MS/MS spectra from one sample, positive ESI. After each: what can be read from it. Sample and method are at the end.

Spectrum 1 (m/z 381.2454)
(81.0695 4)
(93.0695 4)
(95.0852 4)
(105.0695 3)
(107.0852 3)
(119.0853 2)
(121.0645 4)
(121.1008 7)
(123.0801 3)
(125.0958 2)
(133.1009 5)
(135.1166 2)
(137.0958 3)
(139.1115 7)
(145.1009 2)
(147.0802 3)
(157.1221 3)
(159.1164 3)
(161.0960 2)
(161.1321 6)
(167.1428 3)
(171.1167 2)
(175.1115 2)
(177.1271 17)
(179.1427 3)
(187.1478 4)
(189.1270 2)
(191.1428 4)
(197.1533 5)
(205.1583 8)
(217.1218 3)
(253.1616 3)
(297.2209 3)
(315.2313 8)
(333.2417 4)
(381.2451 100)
Level 4: C22H37O3S+. tR 415 s.
Peaks: 381.2451 precursor | 333.2417 C21H33O3+ | 315.2313 C21H31O2+ | 297.2209 C21H29O+ | 253.1616 C15H25OS+ | 217.1218 C14H17O2+ | 205.1583 C14H21O+ | 197.1533 C12H21O2+ | 191.1428 C13H19O+ | 189.1270 C13H17O+ | 187.1478 C14H19+ | 179.1427 C12H19O+ | 177.1271 C12H17O+ | 175.1115 C12H15O+ | 171.1167 C13H15+ | 167.1428 C11H19O+ | 161.1321 C12H17+ | 161.0960 C11H13O+ | 159.1164 C12H15+ | 157.1221 C9H17O2+ | 147.0802 C10H11O+ | 145.1009 C11H13+ | 139.1115 C9H15O+ | 137.0958 C9H13O+ | 135.1166 C10H15+ | 133.1009 C10H13+ | 125.0958 C8H13O+ | 123.0801 C8H11O+ | 121.1008 C9H13+ | 121.0645 C8H9O+ | 119.0853 C9H11+ | 107.0852 C8H11+ | 105.0695 C8H9+ | 95.0852 C7H11+ | 93.0695 C7H9+ | 81.0695 C6H9+

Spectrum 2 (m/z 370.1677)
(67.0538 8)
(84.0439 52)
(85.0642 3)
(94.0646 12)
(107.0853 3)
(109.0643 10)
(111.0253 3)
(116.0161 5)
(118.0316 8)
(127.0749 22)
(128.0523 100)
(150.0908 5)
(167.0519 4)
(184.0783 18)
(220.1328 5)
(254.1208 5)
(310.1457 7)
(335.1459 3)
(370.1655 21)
Likely formula C18H27NO5S ([M+H]+, ion C18H28NO5S+). tR 318 s.
Peaks: 370.1655 precursor | 310.1457 C16H24NO3S+ | 254.1208 C13H20NO2S+ | 220.1328 C13H18NO2+ | 184.0783 C9H14NOS+ | 167.0519 C9H11OS+ | 150.0908 C9H12NO+ | 128.0523 C6H10NS+ | 127.0749 C7H11O2+ | 118.0316 C4H8NOS+ | 116.0161 C4H6NOS+ | 109.0643 C7H9O+ | 94.0646 C6H8N+ | 84.0439 C4H6NO+ | 67.0538 C5H7+

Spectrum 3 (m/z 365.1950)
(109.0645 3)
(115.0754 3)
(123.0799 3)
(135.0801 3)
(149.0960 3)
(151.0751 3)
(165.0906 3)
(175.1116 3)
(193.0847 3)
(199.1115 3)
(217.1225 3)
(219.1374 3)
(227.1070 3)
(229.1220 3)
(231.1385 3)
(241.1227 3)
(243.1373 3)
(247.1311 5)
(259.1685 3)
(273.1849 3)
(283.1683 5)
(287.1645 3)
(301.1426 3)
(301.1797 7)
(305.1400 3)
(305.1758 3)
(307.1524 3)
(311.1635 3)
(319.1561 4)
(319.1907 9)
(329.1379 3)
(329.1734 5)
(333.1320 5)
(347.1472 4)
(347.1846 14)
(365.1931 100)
Ion formula C20H29O6+; adduct and structure open. tR 398 s.
Peaks: 365.1931 precursor | 347.1846 C20H27O5+ | 329.1734 C20H25O4+ | 311.1635 C20H23O3+ | 307.1524 C17H23O5+ | 301.1797 C19H25O3+ | 301.1426 C18H21O4+ | 283.1683 C19H23O2+ | 259.1685 C17H23O2+ | 247.1311 C15H19O3+ | 243.1373 C16H19O2+ | 229.1220 C15H17O2+ | 219.1374 C14H19O2+ | 217.1225 C14H17O2+ | 199.1115 C14H15O+ | 193.0847 C11H13O3+ | 175.1116 C12H15O+ | 165.0906 C10H13O2+ | 151.0751 C9H11O2+ | 149.0960 C10H13O+ | 135.0801 C9H11O+ | 123.0799 C8H11O+ | 115.0754 C6H11O2+ | 109.0645 C7H9O+

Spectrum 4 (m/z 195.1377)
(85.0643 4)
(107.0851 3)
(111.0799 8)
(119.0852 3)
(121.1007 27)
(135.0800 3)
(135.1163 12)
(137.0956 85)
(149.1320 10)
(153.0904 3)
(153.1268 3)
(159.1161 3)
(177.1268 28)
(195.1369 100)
Ion formula C12H19O2+; adduct and structure open. tR 359 s.
Peaks: 195.1369 precursor | 177.1268 C12H17O+ | 149.1320 C11H17+ | 137.0956 C9H13O+ | 135.1163 C10H15+ | 121.1007 C9H13+ | 111.0799 C7H11O+ | 85.0643 C5H9O+

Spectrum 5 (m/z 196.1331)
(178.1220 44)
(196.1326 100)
Ion formula C11H18NO2+; adduct and structure open. tR 319 s.
Peaks: 196.1326 precursor | 178.1220 C11H16NO+

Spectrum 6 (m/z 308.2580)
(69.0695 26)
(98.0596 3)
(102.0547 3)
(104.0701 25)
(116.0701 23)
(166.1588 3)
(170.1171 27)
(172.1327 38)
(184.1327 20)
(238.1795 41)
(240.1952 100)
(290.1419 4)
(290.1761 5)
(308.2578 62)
Ion formula C19H34NO2+; adduct and structure open. tR 356 s.
Peaks: 308.2578 precursor | 240.1952 C14H26NO2+ | 238.1795 C14H24NO2+ | 184.1327 C10H18NO2+ | 172.1327 C9H18NO2+ | 170.1171 C9H16NO2+ | 116.0701 C5H10NO2+ | 104.0701 C4H10NO2+ | 69.0695 C5H9+

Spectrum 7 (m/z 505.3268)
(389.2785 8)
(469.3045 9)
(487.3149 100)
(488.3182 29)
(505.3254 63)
Ion formula C28H45N2O6+; adduct and structure open. tR 374 s.
Peaks: 505.3254 precursor | 487.3149 C28H43N2O5+ | 469.3045 C28H41N2O4+ | 389.2785 C23H37N2O3+

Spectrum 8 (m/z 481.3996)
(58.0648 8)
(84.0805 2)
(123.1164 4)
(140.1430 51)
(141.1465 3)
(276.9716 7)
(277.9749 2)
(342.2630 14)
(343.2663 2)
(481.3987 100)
Likely formula C28H52N2O4 ([M+H]+, ion C28H53N2O4+). tR 306 s.
Chance of each structure for C28H52N2O4 [M+H]+: Bis(2,2,6,6-tetramethyl-4-piperidyl)sebacate, CC1(C)CC(OC(=O)CCCCCCCCC(=O)OC2CC(C)(C)NC(C)(C)C2)CC(C)(C)N1: 30% | CCCCCCCC(C(=O)OC1CC(C)(C)NC(C)(C)C1)C(=O)OC1CC(C)(C)NC(C)(C)C1: 4% | other: 66%
Peaks: 481.3987 precursor | 342.2630 C19H36NO4+ | 140.1430 C9H18N+ | 123.1164 C9H15+ | 58.0648 C3H8N+

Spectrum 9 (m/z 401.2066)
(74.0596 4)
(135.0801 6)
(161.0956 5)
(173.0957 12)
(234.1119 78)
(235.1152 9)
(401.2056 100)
Likely formula C22H28N2O5 ([M+H]+, ion C22H29N2O5+). tR 312 s.
Chance of each structure for C22H28N2O5 [M+H]+: CC(Cc1ccc(OCC2CNC(=O)O2)cc1)NCC(O)COc1ccccc1 (in silico): 20% | other: 80%
Peaks: 401.2056 precursor | 234.1119 C13H16NO3+ | 173.0957 C12H13O+ | 161.0956 C11H13O+ | 135.0801 C9H11O+ | 74.0596 C3H8NO+

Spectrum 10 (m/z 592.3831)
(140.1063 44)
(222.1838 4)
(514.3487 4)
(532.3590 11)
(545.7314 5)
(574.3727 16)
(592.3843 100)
Ion formula C33H54NO8+; adduct and structure open. tR 362 s.
Peaks: 592.3843 precursor | 574.3727 C33H52NO7+ | 514.3487 C28H50O8+• | 222.1838 C14H24NO+ | 140.1063 C8H14NO+

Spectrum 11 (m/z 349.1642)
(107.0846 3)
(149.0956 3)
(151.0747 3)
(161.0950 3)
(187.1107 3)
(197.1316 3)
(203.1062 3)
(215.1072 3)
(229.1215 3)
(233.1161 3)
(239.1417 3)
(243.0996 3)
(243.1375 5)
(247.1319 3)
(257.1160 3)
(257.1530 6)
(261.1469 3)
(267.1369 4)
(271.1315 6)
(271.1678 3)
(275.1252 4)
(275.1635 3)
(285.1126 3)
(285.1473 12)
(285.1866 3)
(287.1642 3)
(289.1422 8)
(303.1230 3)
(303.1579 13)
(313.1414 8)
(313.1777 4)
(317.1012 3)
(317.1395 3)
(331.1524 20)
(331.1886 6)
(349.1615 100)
Likely formula C19H24O6 ([M+H]+, ion C19H25O6+). tR 341 s.
Peaks: 349.1615 precursor | 331.1524 C19H23O5+ | 313.1414 C19H21O4+ | 303.1579 C18H23O4+ | 289.1422 C17H21O4+ | 285.1473 C18H21O3+ | 275.1635 C17H23O3+ | 271.1678 C18H23O2+ | 271.1315 C17H19O3+ | 267.1369 C18H19O2+ | 261.1469 C16H21O3+ | 257.1530 C17H21O2+ | 257.1160 C16H17O3+ | 247.1319 C15H19O3+ | 243.1375 C16H19O2+ | 239.1417 C17H19O+ | 233.1161 C14H17O3+ | 229.1215 C15H17O2+ | 203.1062 C13H15O2+ | 197.1316 C15H17+ | 187.1107 C13H15O+ | 161.0950 C11H13O+ | 151.0747 C9H11O2+ | 149.0956 C10H13O+ | 107.0846 C8H11+

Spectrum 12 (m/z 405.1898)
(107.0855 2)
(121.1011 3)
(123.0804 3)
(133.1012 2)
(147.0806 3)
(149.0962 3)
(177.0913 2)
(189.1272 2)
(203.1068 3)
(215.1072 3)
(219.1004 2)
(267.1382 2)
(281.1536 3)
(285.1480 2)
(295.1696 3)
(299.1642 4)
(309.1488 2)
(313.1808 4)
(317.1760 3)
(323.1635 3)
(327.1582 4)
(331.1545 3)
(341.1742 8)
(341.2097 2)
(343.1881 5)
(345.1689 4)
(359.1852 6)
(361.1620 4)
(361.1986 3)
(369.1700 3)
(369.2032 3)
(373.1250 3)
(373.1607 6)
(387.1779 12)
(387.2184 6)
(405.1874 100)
Likely formula C22H28O7 ([M+H]+, ion C22H29O7+). tR 394 s.
Peaks: 405.1874 precursor | 387.1779 C22H27O6+ | 361.1986 C21H29O5+ | 345.1689 C20H25O5+ | 343.1881 C21H27O4+ | 341.1742 C21H25O4+ | 327.1582 C20H23O4+ | 323.1635 C21H23O3+ | 285.1480 C18H21O3+ | 219.1004 C13H15O3+ | 203.1068 C13H15O2+ | 189.1272 C13H17O+ | 177.0913 C11H13O2+ | 149.0962 C10H13O+ | 147.0806 C10H11O+ | 133.1012 C10H13+ | 123.0804 C8H11O+ | 121.1011 C9H13+ | 107.0855 C8H11+

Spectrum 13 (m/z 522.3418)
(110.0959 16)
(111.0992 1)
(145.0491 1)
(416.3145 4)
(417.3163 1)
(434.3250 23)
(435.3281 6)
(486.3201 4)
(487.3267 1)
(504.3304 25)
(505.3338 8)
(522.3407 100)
Ion formula probably C29H48NO7+. tR 360 s.
Peaks: 522.3407 precursor | 504.3304 C29H46NO6+ | 486.3201 C29H44NO5+ | 434.3250 C26H44NO4+ | 416.3145 C26H42NO3+ | 145.0491 C6H9O4+ | 110.0959 C7H12N+

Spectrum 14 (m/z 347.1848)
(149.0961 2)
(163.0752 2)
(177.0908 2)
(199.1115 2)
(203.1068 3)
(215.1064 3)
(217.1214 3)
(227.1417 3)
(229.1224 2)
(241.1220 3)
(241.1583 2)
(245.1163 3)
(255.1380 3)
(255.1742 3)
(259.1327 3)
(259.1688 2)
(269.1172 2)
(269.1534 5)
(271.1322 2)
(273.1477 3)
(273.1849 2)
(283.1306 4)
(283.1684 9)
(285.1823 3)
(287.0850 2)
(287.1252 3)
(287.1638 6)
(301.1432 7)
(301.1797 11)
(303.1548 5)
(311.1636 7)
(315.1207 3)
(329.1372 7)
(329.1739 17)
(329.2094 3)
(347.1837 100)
Likely formula C20H26O5 ([M+H]+, ion C20H27O5+). tR 377 s.
Peaks: 347.1837 precursor | 329.1739 C20H25O4+ | 311.1636 C20H23O3+ | 301.1797 C19H25O3+ | 301.1432 C18H21O4+ | 287.1638 C18H23O3+ | 283.1684 C19H23O2+ | 273.1477 C17H21O3+ | 271.1322 C17H19O3+ | 269.1534 C18H21O2+ | 269.1172 C17H17O3+ | 259.1688 C17H23O2+ | 259.1327 C16H19O3+ | 255.1742 C18H23O+ | 245.1163 C15H17O3+ | 241.1583 C17H21O+ | 241.1220 C16H17O2+ | 229.1224 C15H17O2+ | 227.1417 C16H19O+ | 217.1214 C14H17O2+ | 215.1064 C14H15O2+ | 203.1068 C13H15O2+ | 199.1115 C14H15O+ | 177.0908 C11H13O2+ | 163.0752 C10H11O2+ | 149.0961 C10H13O+

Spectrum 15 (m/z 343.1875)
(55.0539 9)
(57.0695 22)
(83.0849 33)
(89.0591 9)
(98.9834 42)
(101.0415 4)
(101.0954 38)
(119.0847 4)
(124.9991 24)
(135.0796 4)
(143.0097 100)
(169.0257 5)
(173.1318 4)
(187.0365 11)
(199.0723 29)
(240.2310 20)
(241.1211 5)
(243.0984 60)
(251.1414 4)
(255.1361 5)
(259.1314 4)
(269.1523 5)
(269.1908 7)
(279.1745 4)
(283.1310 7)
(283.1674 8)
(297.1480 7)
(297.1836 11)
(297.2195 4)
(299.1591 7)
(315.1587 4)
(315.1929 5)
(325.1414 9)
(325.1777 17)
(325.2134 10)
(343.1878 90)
Likely formula C14H31O7P ([M+H]+, ion C14H32O7P+). Class: Organic phosphoric acids and derivatives. tR 437 s.
Chance of each structure for C14H31O7P [M+H]+: bis(2-butoxyethyl) 2-hydroxyethyl phosphate, CCCCOCCOP(=O)(OCCO)OCCOCCCC: 30% | CCCCOCCOCCOP(=O)(O)OCCOCCCC (in silico): 11% | other: 59%
Peaks: 343.1878 precursor | 315.1929 C13H32O6P+ | 243.0984 C8H20O6P+ | 199.0723 C6H16O5P+ | 187.0365 C4H12O6P+ | 173.1318 C13H17+ | 169.0257 C4H10O5P+ | 143.0097 C2H8O5P+ | 135.0796 C9H11O+ | 124.9991 C2H6O4P+ | 101.0954 C6H13O+ | 98.9834 H4O4P+ | 89.0591 C4H9O2+ | 83.0849 C6H11+ | 57.0695 C4H9+ | 55.0539 C4H7+

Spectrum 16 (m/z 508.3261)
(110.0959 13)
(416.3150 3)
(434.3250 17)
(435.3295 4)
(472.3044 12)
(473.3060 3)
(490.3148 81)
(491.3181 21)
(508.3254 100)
Ion formula C28H46NO7+; adduct and structure open. tR 327 s.
Peaks: 508.3254 precursor | 490.3148 C28H44NO6+ | 472.3044 C28H42NO5+ | 434.3250 C26H44NO4+ | 110.0959 C7H12N+

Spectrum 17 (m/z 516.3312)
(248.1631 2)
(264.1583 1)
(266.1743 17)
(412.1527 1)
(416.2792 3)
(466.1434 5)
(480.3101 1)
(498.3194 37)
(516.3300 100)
Ion formula C30H46NO6+; adduct and structure open. tR 391 s.
Peaks: 516.3300 precursor | 498.3194 C30H44NO5+ | 416.2792 C25H38NO4+ | 266.1743 C15H24NO3+ | 248.1631 C15H22NO2+

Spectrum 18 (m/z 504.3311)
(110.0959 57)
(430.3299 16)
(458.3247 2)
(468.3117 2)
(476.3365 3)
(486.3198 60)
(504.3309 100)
Likely formula C29H45NO6 ([M+H]+, ion C29H46NO6+). tR 370 s.
Peaks: 504.3309 precursor | 486.3198 C29H44NO5+ | 476.3365 C28H46NO5+ | 430.3299 C27H44NO3+ | 110.0959 C7H12N+

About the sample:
Source given for the study: environmental samples
Mass spectrometer: LTQ Orbitrap Elite
Study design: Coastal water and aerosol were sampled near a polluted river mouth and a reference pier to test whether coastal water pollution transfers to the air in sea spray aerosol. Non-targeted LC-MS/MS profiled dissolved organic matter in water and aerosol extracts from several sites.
Latitude and longitude as deposited: 32.87 N, 117.26 W
Extract: PPL solid-phase extraction
Material: seawater or river water
Method: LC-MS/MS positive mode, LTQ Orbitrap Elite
Setting: pier ocean water
Title: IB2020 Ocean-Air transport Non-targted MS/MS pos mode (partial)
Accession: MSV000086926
